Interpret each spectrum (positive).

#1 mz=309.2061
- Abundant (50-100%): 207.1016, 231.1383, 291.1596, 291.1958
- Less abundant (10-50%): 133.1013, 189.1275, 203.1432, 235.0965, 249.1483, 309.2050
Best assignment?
Ion formula C18H29O4+; adduct and structure open. RT = 570 s.
Peak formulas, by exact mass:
133.1013 C10H13+ (loss of C8H16O4)
189.1275 C13H17O+ (loss of C5H12O3)
203.1432 C14H19O+ (loss of C4H10O3)
207.1016 C12H15O3+ (loss of C6H14O)
231.1383 C15H19O2+ (loss of C3H10O2)
249.1483 C15H21O3+ (loss of C3H8O)
291.1958 C18H27O3+ (loss of H2O)
309.2050 C18H29O4+ precursor

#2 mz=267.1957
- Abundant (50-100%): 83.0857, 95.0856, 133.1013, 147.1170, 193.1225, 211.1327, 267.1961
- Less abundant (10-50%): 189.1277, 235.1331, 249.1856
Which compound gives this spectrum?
Ion formula C16H27O3+; adduct and structure open. RT = 565 s.
Peak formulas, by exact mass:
83.0857 C6H11+ (loss of C10H16O3)
95.0856 C7H11+ (loss of C9H16O3)
133.1013 C10H13+ (loss of C6H14O3)
147.1170 C11H15+ (loss of C5H12O3)
189.1277 C13H17O+ (loss of C3H10O2)
193.1225 C12H17O2+ (loss of C4H10O)
211.1327 C12H19O3+ (loss of C4H8)
249.1856 C16H25O2+ (loss of H2O)
267.1961 C16H27O3+ precursor

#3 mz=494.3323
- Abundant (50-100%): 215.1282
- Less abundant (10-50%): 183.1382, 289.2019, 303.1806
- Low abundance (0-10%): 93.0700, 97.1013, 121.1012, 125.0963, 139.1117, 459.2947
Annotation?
Ion C24H48NO9+, likely [M+NH4]+ of C24H44O9; structure open. RT = 557 s.
Peak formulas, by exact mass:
93.0700 C7H9+
97.1013 C7H13+
121.1012 C9H13+
125.0963 C8H13O+
139.1117 C9H15O+
183.1382 C11H19O2+
215.1282 C11H19O4+
289.2019 C15H29O5+
303.1806 C15H27O6+ (loss of C9H21NO3)
459.2947 C24H43O8+ (loss of H2O + NH3)

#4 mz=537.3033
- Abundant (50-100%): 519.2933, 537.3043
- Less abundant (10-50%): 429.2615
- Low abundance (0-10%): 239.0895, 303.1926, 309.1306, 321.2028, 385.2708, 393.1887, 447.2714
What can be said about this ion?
Ion C27H46NaO9+, likely [M+Na]+ of C27H46O9; structure open. RT = 579 s.
Peak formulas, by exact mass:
303.1926 C17H28NaO3+
309.1306 C14H22NaO6+
321.2028 C17H30NaO4+
385.2708 C23H38NaO3+ (loss of C4H8O6)
393.1887 C19H30NaO7+ (loss of C8H16O2)
429.2615 C24H38NaO5+ (loss of C3H8O4)
447.2714 C24H40NaO6+ (loss of C3H6O3)
519.2933 C27H44NaO8+ (loss of H2O)
537.3043 C27H46NaO9+ precursor

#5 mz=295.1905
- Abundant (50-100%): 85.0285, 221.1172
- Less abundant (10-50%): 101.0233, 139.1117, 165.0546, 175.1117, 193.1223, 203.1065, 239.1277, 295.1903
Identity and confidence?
Ion C17H27O4+, likely [M+H]+ of C17H26O4; structure open. RT = 576 s.
Peak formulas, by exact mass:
85.0285 C4H5O2+
101.0233 C4H5O3+ (loss of C13H22O)
139.1117 C9H15O+ (loss of C8H12O3)
165.0546 C9H9O3+ (loss of C8H18O)
175.1117 C12H15O+ (loss of C5H12O3)
193.1223 C12H17O2+ (loss of C5H10O2)
221.1172 C13H17O3+ (loss of C4H10O)
239.1277 C13H19O4+ (loss of C4H8)
295.1903 C17H27O4+ precursor

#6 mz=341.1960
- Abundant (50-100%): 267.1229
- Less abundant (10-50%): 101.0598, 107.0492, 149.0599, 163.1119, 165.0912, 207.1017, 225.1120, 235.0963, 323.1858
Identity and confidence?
Ion formula C18H29O6+; adduct and structure open. RT = 559 s.
Peak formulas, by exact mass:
101.0598 C5H9O2+
107.0492 C7H7O+
149.0599 C9H9O2+ (loss of C9H20O4)
163.1119 C11H15O+ (loss of C7H14O5)
165.0912 C10H13O2+ (loss of C8H16O4)
207.1017 C12H15O3+ (loss of C6H14O3)
225.1120 C12H17O4+ (loss of C6H12O2)
267.1229 C14H19O5+ (loss of C4H10O)
323.1858 C18H27O5+ (loss of H2O)

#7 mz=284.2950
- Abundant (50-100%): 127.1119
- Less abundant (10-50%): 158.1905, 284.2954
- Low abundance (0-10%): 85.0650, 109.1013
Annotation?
Ion formula C18H38NO+; adduct and structure open. RT = 549 s.
Peak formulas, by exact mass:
85.0650 C5H9O+ (loss of C13H29N)
127.1119 C8H15O+ (loss of C10H23N)
158.1905 C10H24N+ (loss of C8H14O)
284.2954 C18H38NO+ precursor

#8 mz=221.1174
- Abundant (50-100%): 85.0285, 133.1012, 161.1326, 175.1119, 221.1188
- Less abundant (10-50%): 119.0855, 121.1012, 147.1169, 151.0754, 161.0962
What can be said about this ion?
Ion formula C13H17O3+; adduct and structure open. RT = 577 s.
Peak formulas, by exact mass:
85.0285 C4H5O2+ (loss of C9H12O)
119.0855 C9H11+ (loss of C4H6O3)
121.1012 C9H13+ (loss of C4H4O3)
133.1012 C10H13+ (loss of C3H4O3)
147.1169 C11H15+ (loss of C2H2O3)
151.0754 C9H11O2+ (loss of C4H6O)
161.0962 C11H13O+ (loss of C2H4O2)
175.1119 C12H15O+ (loss of CH2O2)
221.1188 C13H17O3+ precursor

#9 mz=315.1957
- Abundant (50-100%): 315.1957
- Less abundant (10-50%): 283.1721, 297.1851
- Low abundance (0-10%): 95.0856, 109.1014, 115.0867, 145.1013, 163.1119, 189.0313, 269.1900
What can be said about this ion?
Ion formula C20H27O3+; adduct and structure open. RT = 566 s.
Peak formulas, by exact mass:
95.0856 C7H11+
109.1014 C8H13+
145.1013 C11H13+ (loss of C9H14O3)
163.1119 C11H15O+ (loss of C9H12O2)
269.1900 C19H25O+ (loss of CH2O2)
297.1851 C20H25O2+ (loss of H2O)
315.1957 C20H27O3+ precursor

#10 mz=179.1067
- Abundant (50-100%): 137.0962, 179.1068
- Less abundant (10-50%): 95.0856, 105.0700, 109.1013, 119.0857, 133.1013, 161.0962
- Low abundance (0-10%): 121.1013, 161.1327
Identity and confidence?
Ion formula C11H15O2+; adduct and structure open. RT = 562 s.
Peak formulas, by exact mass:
95.0856 C7H11+ (loss of C4H4O2)
105.0700 C8H9+ (loss of C3H6O2)
109.1013 C8H13+ (loss of C3H2O2)
119.0857 C9H11+ (loss of C2H4O2)
121.1013 C9H13+ (loss of C2H2O2)
133.1013 C10H13+ (loss of CH2O2)
137.0962 C9H13O+ (loss of C2H2O)
161.0962 C11H13O+ (loss of H2O)
179.1068 C11H15O2+ precursor

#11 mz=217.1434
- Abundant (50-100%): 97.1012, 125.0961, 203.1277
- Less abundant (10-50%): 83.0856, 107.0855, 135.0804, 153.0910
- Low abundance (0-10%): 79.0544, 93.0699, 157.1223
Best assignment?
Ion C11H21O4+, likely [M+H]+ of C11H20O4; structure open. RT = 555 s.
Peak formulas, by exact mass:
79.0544 C6H7+ (loss of C5H14O4)
83.0856 C6H11+ (loss of C5H10O4)
93.0699 C7H9+ (loss of C4H12O4)
97.1012 C7H13+ (loss of C4H8O4)
107.0855 C8H11+ (loss of C3H10O4)
125.0961 C8H13O+ (loss of C3H8O3)
135.0804 C9H11O+ (loss of C2H10O3)
153.0910 C9H13O2+ (loss of C2H8O2)
157.1223 C9H17O2+ (loss of C2H4O2)
203.1277 C10H19O4+ (loss of CH2)
Structure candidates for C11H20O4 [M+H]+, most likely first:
Dimethyl azelate, COC(=O)CCCCCCCC(=O)OC 0.58
10-Methoxy-10-oxodecanoic acid, COC(=O)CCCCCCCCC(=O)O 0.04
none of these 0.38

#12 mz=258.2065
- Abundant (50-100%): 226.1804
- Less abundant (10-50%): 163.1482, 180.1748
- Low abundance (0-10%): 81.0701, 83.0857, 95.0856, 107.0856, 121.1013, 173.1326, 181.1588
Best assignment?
Ion C14H28NO3+, likely [M+H]+ of C14H27NO3; structure open. RT = 551 s.
Peak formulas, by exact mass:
81.0701 C6H9+ (loss of C8H19NO3)
83.0857 C6H11+ (loss of C8H17NO3)
95.0856 C7H11+ (loss of C7H17NO3)
107.0856 C8H11+ (loss of C6H17NO3)
121.1013 C9H13+ (loss of C5H15NO3)
163.1482 C12H19+ (loss of C2H9NO3)
173.1326 C13H17+ (loss of CH11NO3)
180.1748 C12H22N+ (loss of C2H6O3)
181.1588 C12H21O+ (loss of C2H7NO2)
226.1804 C13H24NO2+ (loss of CH4O)
Structure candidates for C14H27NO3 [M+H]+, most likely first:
COC(=O)CCCCCCCCCCCC(N)=O (in silico) 0.09
14-amino-14-oxotetradecanoic acid, NC(=O)CCCCCCCCCCCCC(=O)O (in silico) 0.03
none of these 0.88

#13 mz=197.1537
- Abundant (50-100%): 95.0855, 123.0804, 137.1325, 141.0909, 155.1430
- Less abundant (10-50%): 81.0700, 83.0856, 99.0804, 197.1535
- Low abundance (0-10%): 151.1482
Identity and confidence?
Ion formula C12H21O2+; adduct and structure open. RT = 574 s.
Peak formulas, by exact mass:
81.0700 C6H9+ (loss of C6H12O2)
83.0856 C6H11+ (loss of C6H10O2)
95.0855 C7H11+ (loss of C5H10O2)
99.0804 C6H11O+ (loss of C6H10O)
123.0804 C8H11O+ (loss of C4H10O)
137.1325 C10H17+ (loss of C2H4O2)
141.0909 C8H13O2+ (loss of C4H8)
151.1482 C11H19+ (loss of CH2O2)
155.1430 C10H19O+ (loss of C2H2O)
197.1535 C12H21O2+ precursor

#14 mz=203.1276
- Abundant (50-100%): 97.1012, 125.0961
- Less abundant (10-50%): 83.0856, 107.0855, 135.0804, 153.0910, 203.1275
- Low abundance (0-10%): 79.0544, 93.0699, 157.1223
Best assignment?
Ion formula C10H19O4+; adduct and structure open. Possibly formed in the source. RT = 555 s.
Peak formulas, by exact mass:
79.0544 C6H7+ (loss of C4H12O4)
83.0856 C6H11+ (loss of C4H8O4)
93.0699 C7H9+ (loss of C3H10O4)
97.1012 C7H13+ (loss of C3H6O4)
107.0855 C8H11+ (loss of C2H8O4)
125.0961 C8H13O+ (loss of C2H6O3)
135.0804 C9H11O+ (loss of CH8O3)
153.0910 C9H13O2+ (loss of CH6O2)
157.1223 C9H17O2+ (loss of CH2O2)
203.1275 C10H19O4+ precursor

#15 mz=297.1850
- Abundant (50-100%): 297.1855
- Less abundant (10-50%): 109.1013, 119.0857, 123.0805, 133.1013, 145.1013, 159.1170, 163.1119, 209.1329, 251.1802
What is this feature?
Ion formula C20H25O2+; adduct and structure open. RT = 547 s.
Peak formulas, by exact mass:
109.1013 C8H13+ (loss of C12H12O2)
119.0857 C9H11+ (loss of C11H14O2)
123.0805 C8H11O+ (loss of C12H14O)
133.1013 C10H13+ (loss of C10H12O2)
145.1013 C11H13+ (loss of C9H12O2)
159.1170 C12H15+ (loss of C8H10O2)
163.1119 C11H15O+ (loss of C9H10O)
209.1329 C16H17+ (loss of C4H8O2)
251.1802 C19H23+ (loss of CH2O2)
297.1855 C20H25O2+ precursor

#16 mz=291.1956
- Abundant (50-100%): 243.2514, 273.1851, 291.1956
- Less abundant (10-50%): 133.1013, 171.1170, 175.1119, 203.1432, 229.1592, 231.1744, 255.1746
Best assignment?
Ion C18H27O3+, likely [M+H]+ of C18H26O3; structure open. RT = 544 s.
Peak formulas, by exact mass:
133.1013 C10H13+ (loss of C8H14O3)
171.1170 C13H15+ (loss of C5H12O3)
175.1119 C12H15O+ (loss of C6H12O2)
203.1432 C14H19O+ (loss of C4H8O2)
229.1592 C16H21O+ (loss of C2H6O2)
231.1744 C16H23O+ (loss of C2H4O2)
255.1746 C18H23O+ (loss of 2 H2O)
273.1851 C18H25O2+ (loss of H2O)
291.1956 C18H27O3+ precursor

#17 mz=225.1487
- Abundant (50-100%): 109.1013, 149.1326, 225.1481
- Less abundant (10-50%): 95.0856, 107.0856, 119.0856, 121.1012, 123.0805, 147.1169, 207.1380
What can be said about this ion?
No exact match. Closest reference: 5-(6-Methyl-6-hydroxyheptyl)furan-2(5H)-one, CC(C)(O)CCCCCC1C=CC(=O)O1 ([M+H-H2O]+ 195.1380), shifted by +30.0106 (+CH2O). That gives C13H21O3+. The scaffold is a hypothesis. RT = 572 s.
Peak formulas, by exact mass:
95.0856 C7H11+ (loss of C6H10O3)
107.0856 C8H11+ (loss of C5H10O3)
109.1013 C8H13+ (loss of C5H8O3)
119.0856 C9H11+ (loss of C4H10O3)
121.1012 C9H13+ (loss of C4H8O3)
123.0805 C8H11O+ (loss of C5H10O2)
147.1169 C11H15+ (loss of C2H6O3)
149.1326 C11H17+ (loss of C2H4O3)
207.1380 C13H19O2+ (loss of H2O)
225.1481 C13H21O3+ precursor

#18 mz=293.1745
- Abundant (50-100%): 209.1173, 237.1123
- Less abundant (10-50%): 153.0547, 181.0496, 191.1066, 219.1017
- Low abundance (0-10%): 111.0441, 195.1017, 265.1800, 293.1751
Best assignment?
Ion formula C17H25O4+; adduct and structure open. RT = 554 s.
Peak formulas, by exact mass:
111.0441 C6H7O2+ (loss of C11H18O2)
153.0547 C8H9O3+ (loss of C9H16O)
181.0496 C9H9O4+ (loss of C8H16)
191.1066 C12H15O2+ (loss of C5H10O2)
195.1017 C11H15O3+ (loss of C6H10O)
209.1173 C12H17O3+ (loss of C5H8O)
219.1017 C13H15O3+ (loss of C4H10O)
237.1123 C13H17O4+ (loss of C4H8)
265.1800 C16H25O3+ (loss of CO)
293.1751 C17H25O4+ precursor

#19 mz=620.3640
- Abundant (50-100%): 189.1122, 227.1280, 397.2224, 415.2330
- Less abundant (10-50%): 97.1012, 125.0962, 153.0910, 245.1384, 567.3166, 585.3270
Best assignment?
Tentative composition C30H54NO12+. RT = 578 s.
Peak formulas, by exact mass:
97.1012 C7H13+
125.0962 C8H13O+
153.0910 C9H13O2+
189.1122 C9H17O4+
227.1280 C12H19O4+
245.1384 C12H21O5+
397.2224 C21H33O7+
415.2330 C21H35O8+
567.3166 C30H47O10+ (loss of 2 H2O + NH3)
585.3270 C30H49O11+ (loss of H2O + NH3)

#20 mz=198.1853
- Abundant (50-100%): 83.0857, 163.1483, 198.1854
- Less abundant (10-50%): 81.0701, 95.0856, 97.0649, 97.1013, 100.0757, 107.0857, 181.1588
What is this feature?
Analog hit: 3-hydroxylauric acid | CCCCCCCCCC(O)CC(=O)O | [M+H-H2O]+ | delta -0.9840 | +HN -O. That gives C12H24NO+. Suggests O replaced by NH (such as acid to amide). The link is tentative. RT = 547 s.
Peak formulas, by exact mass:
81.0701 C6H9+ (loss of C6H15NO)
83.0857 C6H11+ (loss of C6H13NO)
95.0856 C7H11+ (loss of C5H13NO)
97.0649 C6H9O+ (loss of C6H15N)
97.1013 C7H13+ (loss of C5H11NO)
100.0757 C5H10NO+ (loss of C7H14)
107.0857 C8H11+ (loss of C4H13NO)
163.1483 C12H19+ (loss of H2O + NH3)
181.1588 C12H21O+ (loss of NH3)
198.1854 C12H24NO+ precursor

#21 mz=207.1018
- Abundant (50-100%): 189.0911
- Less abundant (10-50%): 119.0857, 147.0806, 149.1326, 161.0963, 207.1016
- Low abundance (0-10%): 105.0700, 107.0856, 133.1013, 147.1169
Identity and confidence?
Ion formula C12H15O3+; adduct and structure open. RT = 565 s.
Peak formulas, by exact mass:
105.0700 C8H9+ (loss of C4H6O3)
107.0856 C8H11+ (loss of C4H4O3)
119.0857 C9H11+ (loss of C3H4O3)
133.1013 C10H13+ (loss of C2H2O3)
147.0806 C10H11O+ (loss of C2H4O2)
161.0963 C11H13O+ (loss of CH2O2)
189.0911 C12H13O2+ (loss of H2O)
207.1016 C12H15O3+ precursor

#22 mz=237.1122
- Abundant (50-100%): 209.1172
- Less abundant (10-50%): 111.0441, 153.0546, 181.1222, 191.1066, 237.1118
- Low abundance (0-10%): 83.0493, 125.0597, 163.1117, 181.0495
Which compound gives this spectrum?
Ion formula C13H17O4+; adduct and structure open. RT = 554 s.
Peak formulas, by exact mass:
83.0493 C5H7O+ (loss of C8H10O3)
111.0441 C6H7O2+ (loss of C7H10O2)
125.0597 C7H9O2+ (loss of C6H8O2)
153.0546 C8H9O3+ (loss of C5H8O)
163.1117 C11H15O+ (loss of C2H2O3)
181.0495 C9H9O4+ (loss of C4H8)
181.1222 C11H17O2+ (loss of C2O2)
191.1066 C12H15O2+ (loss of CH2O2)
209.1172 C12H17O3+ (loss of CO)
237.1118 C13H17O4+ precursor

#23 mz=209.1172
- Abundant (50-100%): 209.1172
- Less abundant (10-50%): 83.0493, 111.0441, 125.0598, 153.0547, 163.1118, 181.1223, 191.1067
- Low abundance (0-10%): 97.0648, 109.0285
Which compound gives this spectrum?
Ion formula C12H17O3+; adduct and structure open. RT = 553 s.
Peak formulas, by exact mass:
83.0493 C5H7O+ (loss of C7H10O2)
97.0648 C6H9O+ (loss of C6H8O2)
109.0285 C6H5O2+ (loss of C6H12O)
111.0441 C6H7O2+ (loss of C6H10O)
125.0598 C7H9O2+ (loss of C5H8O)
153.0547 C8H9O3+ (loss of C4H8)
163.1118 C11H15O+ (loss of CH2O2)
181.1223 C11H17O2+ (loss of CO)
191.1067 C12H15O2+ (loss of H2O)
209.1172 C12H17O3+ precursor

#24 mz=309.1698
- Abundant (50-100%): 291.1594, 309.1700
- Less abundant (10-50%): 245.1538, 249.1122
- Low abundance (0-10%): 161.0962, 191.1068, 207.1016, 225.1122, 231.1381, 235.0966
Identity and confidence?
Ion C17H25O5+, likely [M+H]+ of C17H24O5; structure open. RT = 548 s.
Peak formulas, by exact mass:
161.0962 C11H13O+ (loss of C6H12O4)
207.1016 C12H15O3+ (loss of C5H10O2)
225.1122 C12H17O4+ (loss of C5H8O)
231.1381 C15H19O2+ (loss of C2H6O3)
235.0966 C13H15O4+ (loss of C4H10O)
245.1538 C16H21O2+ (loss of CH2O2 + H2O)
249.1122 C14H17O4+ (loss of C3H8O)
291.1594 C17H23O4+ (loss of H2O)
309.1700 C17H25O5+ precursor

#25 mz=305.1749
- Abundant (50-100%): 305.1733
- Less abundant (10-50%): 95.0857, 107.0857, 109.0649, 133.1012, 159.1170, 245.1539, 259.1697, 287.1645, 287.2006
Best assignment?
Ion formula C18H25O4+; adduct and structure open. RT = 567 s.
Peak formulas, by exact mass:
95.0857 C7H11+
107.0857 C8H11+ (loss of C10H14O4)
109.0649 C7H9O+ (loss of C11H16O3)
133.1012 C10H13+ (loss of C8H12O4)
159.1170 C12H15+ (loss of C6H10O4)
245.1539 C16H21O2+ (loss of C2H4O2)
259.1697 C17H23O2+ (loss of CH2O2)
287.1645 C18H23O3+ (loss of H2O)
305.1733 C18H25O4+ precursor

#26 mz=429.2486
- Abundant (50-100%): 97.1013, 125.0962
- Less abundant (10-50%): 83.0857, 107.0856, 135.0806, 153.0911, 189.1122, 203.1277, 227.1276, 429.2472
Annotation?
Ion formula C22H37O8+; adduct and structure open. RT = 561 s.
Peak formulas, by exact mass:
83.0857 C6H11+
97.1013 C7H13+
107.0856 C8H11+
125.0962 C8H13O+
135.0806 C9H11O+
153.0911 C9H13O2+
189.1122 C9H17O4+
203.1277 C10H19O4+
227.1276 C12H19O4+
429.2472 C22H37O8+ precursor

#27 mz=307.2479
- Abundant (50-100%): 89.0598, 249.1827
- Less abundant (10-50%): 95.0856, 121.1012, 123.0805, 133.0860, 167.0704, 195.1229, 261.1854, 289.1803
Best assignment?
Ion C16H35O5+, likely [M+H]+ of C16H34O5; structure open. RT = 576 s.
Peak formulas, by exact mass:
89.0598 C4H9O2+
95.0856 C7H11+
121.1012 C9H13+ (loss of C7H22O5)
123.0805 C8H11O+ (loss of C8H24O4)
133.0860 C6H13O3+ (loss of C10H22O2)
195.1229 C8H19O5+ (loss of C8H16)

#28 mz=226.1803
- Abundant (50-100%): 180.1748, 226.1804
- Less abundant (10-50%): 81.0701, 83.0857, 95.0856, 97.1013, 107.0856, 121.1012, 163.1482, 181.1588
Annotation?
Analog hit: Brassylic acid | O=C(O)CCCCCCCCCCCC(=O)O | [M+H-H2O]+ | delta -0.9840 | +HN -O. That gives C13H24NO2+. Likely change: O replaced by NH (such as acid to amide). Treat the relationship as a lead only. RT = 548 s.
Peak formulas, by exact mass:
81.0701 C6H9+ (loss of C7H15NO2)
83.0857 C6H11+ (loss of C7H13NO2)
95.0856 C7H11+ (loss of C6H13NO2)
97.1013 C7H13+ (loss of C6H11NO2)
107.0856 C8H11+ (loss of C5H13NO2)
121.1012 C9H13+ (loss of C4H11NO2)
163.1482 C12H19+ (loss of CH5NO2)
180.1748 C12H22N+ (loss of CH2O2)
181.1588 C12H21O+ (loss of CH3NO)
226.1804 C13H24NO2+ precursor

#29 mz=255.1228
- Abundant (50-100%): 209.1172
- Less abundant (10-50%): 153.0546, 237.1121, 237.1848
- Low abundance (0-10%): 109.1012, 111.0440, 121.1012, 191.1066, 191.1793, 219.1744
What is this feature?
Ion C13H19O5+, likely [M+H]+ of C13H18O5; structure open. RT = 554 s.
Peak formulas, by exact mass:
109.1012 C8H13+ (loss of C5H6O5)
111.0440 C6H7O2+ (loss of C7H12O3)
121.1012 C9H13+ (loss of C4H6O5)
153.0546 C8H9O3+ (loss of C5H10O2)
191.1066 C12H15O2+ (loss of CH2O2 + H2O)
209.1172 C12H17O3+ (loss of CH2O2)
237.1121 C13H17O4+ (loss of H2O)

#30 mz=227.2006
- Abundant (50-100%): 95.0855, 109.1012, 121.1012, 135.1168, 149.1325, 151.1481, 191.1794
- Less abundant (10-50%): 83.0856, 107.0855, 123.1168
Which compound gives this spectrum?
Ion formula C14H27O2+; adduct and structure open. RT = 581 s.
Peak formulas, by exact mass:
83.0856 C6H11+ (loss of C8H16O2)
95.0855 C7H11+ (loss of C7H16O2)
107.0855 C8H11+ (loss of C6H16O2)
109.1012 C8H13+ (loss of C6H14O2)
121.1012 C9H13+ (loss of C5H14O2)
123.1168 C9H15+ (loss of C5H12O2)
149.1325 C11H17+ (loss of C3H10O2)
151.1481 C11H19+ (loss of C3H8O2)
191.1794 C14H23+ (loss of 2 H2O)

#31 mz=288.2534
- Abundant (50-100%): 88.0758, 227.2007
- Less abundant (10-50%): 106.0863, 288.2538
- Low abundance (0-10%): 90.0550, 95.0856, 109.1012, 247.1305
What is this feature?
C16H33NO3, seen as [M+H]+. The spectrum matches Lauryl diethanolamide, CCCCCCCCCCCC(=O)N(CCO)CCO (MSI level 2). Branching and double-bond position are not determined by this spectrum. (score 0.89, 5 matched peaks). RT = 563 s.
Peak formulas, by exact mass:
88.0758 C4H10NO+
95.0856 C7H11+ (loss of C9H23NO3)
106.0863 C4H12NO2+ (loss of C12H22O)
109.1012 C8H13+ (loss of C8H21NO3)
227.2007 C14H27O2+ (loss of C2H7NO)
288.2538 C16H34NO3+ precursor

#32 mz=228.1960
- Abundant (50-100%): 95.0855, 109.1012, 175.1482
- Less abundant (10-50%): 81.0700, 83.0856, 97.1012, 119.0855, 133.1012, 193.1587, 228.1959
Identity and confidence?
Ion formula C13H26NO2+; adduct and structure open. Likely class: Fatty Acyls. RT = 562 s.
Peak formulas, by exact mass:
81.0700 C6H9+ (loss of C7H17NO2)
83.0856 C6H11+ (loss of C7H15NO2)
95.0855 C7H11+ (loss of C6H15NO2)
97.1012 C7H13+ (loss of C6H13NO2)
109.1012 C8H13+ (loss of C5H13NO2)
119.0855 C9H11+ (loss of C4H15NO2)
133.1012 C10H13+ (loss of C3H13NO2)
175.1482 C13H19+ (loss of 2 H2O + NH3)
193.1587 C13H21O+ (loss of H2O + NH3)
228.1959 C13H26NO2+ precursor

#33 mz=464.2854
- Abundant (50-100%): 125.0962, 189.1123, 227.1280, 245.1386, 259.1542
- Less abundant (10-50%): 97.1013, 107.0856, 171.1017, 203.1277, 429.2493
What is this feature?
Ion C22H42NO9+, likely [M+NH4]+ of C22H38O9; structure open. RT = 555 s.
Peak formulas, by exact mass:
97.1013 C7H13+
107.0856 C8H11+
125.0962 C8H13O+
171.1017 C9H15O3+
189.1123 C9H17O4+
203.1277 C10H19O4+
227.1280 C12H19O4+
245.1386 C12H21O5+
259.1542 C13H23O5+
429.2493 C22H37O8+ (loss of H2O + NH3)
Structure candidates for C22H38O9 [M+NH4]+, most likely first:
COC(=O)CCCCCCCC(=O)OCC(O)COC(=O)CCCCCCCC(=O)O (in silico) 0.05
COC(=O)CCCCCCCC(=O)OC(CO)COC(=O)CCCCCCCC(=O)O (in silico) 0.04
COC(=O)CCCCCCCC(=O)OCC(CO)OC(=O)CCCCCCCC(=O)O (in silico) 0.04
none of these 0.87

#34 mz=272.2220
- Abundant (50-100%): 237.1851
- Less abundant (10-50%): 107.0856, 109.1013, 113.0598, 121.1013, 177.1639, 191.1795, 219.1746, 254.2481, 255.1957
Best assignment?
Ion C15H30NO3+, likely [M+NH4]+ of C15H26O3; structure open. RT = 557 s.
Peak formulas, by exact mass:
107.0856 C8H11+ (loss of C7H19NO3)
109.1013 C8H13+ (loss of C7H17NO3)
113.0598 C6H9O2+ (loss of C9H21NO)
121.1013 C9H13+ (loss of C6H17NO3)
177.1639 C13H21+ (loss of C2H9NO3)
191.1795 C14H23+ (loss of CH7NO3)
219.1746 C15H23O+ (loss of 2 H2O + NH3)
237.1851 C15H25O2+ (loss of H2O + NH3)
255.1957 C15H27O3+ (loss of NH3)

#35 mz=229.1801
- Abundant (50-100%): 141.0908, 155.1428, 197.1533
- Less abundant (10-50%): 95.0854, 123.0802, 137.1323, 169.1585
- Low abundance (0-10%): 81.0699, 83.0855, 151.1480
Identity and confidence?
Ion C13H25O3+, likely [M+H]+ of C13H24O3; structure open. RT = 573 s.
Peak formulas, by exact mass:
81.0699 C6H9+ (loss of C7H16O3)
83.0855 C6H11+ (loss of C7H14O3)
95.0854 C7H11+ (loss of C6H14O3)
123.0802 C8H11O+ (loss of C5H14O2)
137.1323 C10H17+ (loss of C3H8O3)
141.0908 C8H13O2+ (loss of C5H12O)
151.1480 C11H19+ (loss of C2H6O3)
155.1428 C10H19O+ (loss of C3H6O2)
169.1585 C11H21O+ (loss of C2H4O2)
197.1533 C12H21O2+ (loss of CH4O)

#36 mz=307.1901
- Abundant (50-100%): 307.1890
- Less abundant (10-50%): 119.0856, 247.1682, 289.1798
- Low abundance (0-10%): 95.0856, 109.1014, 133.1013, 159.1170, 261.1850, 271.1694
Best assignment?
Ion formula C18H27O4+; adduct and structure open. RT = 558 s.
Peak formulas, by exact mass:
95.0856 C7H11+
109.1014 C8H13+ (loss of C10H14O4)
119.0856 C9H11+ (loss of C9H16O4)
133.1013 C10H13+ (loss of C8H14O4)
159.1170 C12H15+ (loss of C6H12O4)
261.1850 C17H25O2+ (loss of CH2O2)
271.1694 C18H23O2+ (loss of 2 H2O)
289.1798 C18H25O3+ (loss of H2O)
307.1890 C18H27O4+ precursor

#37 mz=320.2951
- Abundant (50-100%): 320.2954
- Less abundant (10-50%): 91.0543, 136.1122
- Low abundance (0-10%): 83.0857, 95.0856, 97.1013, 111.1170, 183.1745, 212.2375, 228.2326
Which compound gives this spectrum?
Ion formula C21H38NO+; adduct and structure open. RT = 549 s.
Peak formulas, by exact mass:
83.0857 C6H11+
91.0543 C7H7+
95.0856 C7H11+
97.1013 C7H13+
111.1170 C8H15+
136.1122 C9H14N+ (loss of C12H24O)
183.1745 C12H23O+ (loss of C9H15N)
212.2375 C14H30N+ (loss of C7H8O)
228.2326 C14H30NO+ (loss of C7H8)
320.2954 C21H38NO+ precursor

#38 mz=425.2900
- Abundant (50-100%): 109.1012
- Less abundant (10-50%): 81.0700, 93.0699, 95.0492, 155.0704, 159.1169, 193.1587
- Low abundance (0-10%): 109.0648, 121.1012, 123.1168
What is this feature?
Ion formula C24H41O6+; adduct and structure open. RT = 577 s.
Peak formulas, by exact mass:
81.0700 C6H9+
93.0699 C7H9+
95.0492 C6H7O+
109.0648 C7H9O+
109.1012 C8H13+
121.1012 C9H13+
123.1168 C9H15+
155.0704 C8H11O3+
159.1169 C12H15+
193.1587 C13H21O+

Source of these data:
Source given for the study: environmental samples
Acquired on: Q Exactive
Sample: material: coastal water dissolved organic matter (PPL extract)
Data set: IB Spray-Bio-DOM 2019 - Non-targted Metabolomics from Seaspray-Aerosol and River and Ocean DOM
